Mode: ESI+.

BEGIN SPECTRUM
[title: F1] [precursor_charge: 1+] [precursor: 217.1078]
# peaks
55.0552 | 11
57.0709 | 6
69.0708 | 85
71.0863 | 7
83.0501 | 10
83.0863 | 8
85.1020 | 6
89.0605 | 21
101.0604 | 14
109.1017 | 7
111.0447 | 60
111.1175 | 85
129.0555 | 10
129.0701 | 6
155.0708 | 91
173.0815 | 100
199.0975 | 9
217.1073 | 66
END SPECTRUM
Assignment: Composition C10H17O5+; not identified further. Estimated probability 0.93. RT 17.2 min.
Assigned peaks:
  217.1073 = C10H17O5+ (precursor)
  199.0975 = C10H15O4+ (loss of H2O)
  173.0815 = C8H13O4+ (loss of C2H4O)
  155.0708 = C8H11O3+ (loss of C2H6O2)
  129.0555 = C6H9O3+ (loss of C4H8O2)
  111.1175 = C8H15+
  111.0447 = C6H7O2+
  109.1017 = C8H13+
  101.0604 = C5H9O2+
  89.0605 = C4H9O2+
  85.1020 = C6H13+
  83.0863 = C6H11+
  83.0501 = C5H7O+
  71.0863 = C5H11+
  69.0708 = C5H9+
  57.0709 = C4H9+
  55.0552 = C4H7+

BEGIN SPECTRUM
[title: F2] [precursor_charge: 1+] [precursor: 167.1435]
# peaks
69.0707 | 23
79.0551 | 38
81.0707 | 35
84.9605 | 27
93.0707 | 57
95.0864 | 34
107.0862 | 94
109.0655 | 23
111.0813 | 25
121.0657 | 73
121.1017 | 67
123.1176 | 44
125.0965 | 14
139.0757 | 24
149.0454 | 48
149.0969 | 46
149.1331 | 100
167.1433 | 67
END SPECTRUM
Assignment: Composition C11H19O+; not identified further. Estimated probability 1.00. RT 17.2 min.
Assigned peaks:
  167.1433 = C11H19O+ (precursor)
  149.1331 = C11H17+ (loss of H2O)
  125.0965 = C8H13O+ (loss of C3H6)
  123.1176 = C9H15+ (loss of C2H4O)
  121.1017 = C9H13+ (loss of C2H6O)
  111.0813 = C7H11O+ (loss of C4H8)
  109.0655 = C7H9O+ (loss of C4H10)
  107.0862 = C8H11+ (loss of C3H8O)
  95.0864 = C7H11+ (loss of C4H8O)
  93.0707 = C7H9+ (loss of C4H10O)
  81.0707 = C6H9+ (loss of C5H10O)
  79.0551 = C6H7+ (loss of C5H12O)
  69.0707 = C5H9+ (loss of C6H10O)

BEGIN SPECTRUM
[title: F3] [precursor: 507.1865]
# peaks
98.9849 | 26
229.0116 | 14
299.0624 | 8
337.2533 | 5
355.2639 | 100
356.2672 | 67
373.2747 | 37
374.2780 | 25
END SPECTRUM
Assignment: Unassigned. RT 17.2 min.

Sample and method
Organism or sample type: Mus musculus
Instrument: Q-Exactive
Study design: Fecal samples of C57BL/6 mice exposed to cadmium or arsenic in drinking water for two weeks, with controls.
Strain: C57BL/6
Material: feces
Medium: drinking water
Time: 2 weeks exposure
Method: nanoLC Q-Exactive positive DDA
Dataset: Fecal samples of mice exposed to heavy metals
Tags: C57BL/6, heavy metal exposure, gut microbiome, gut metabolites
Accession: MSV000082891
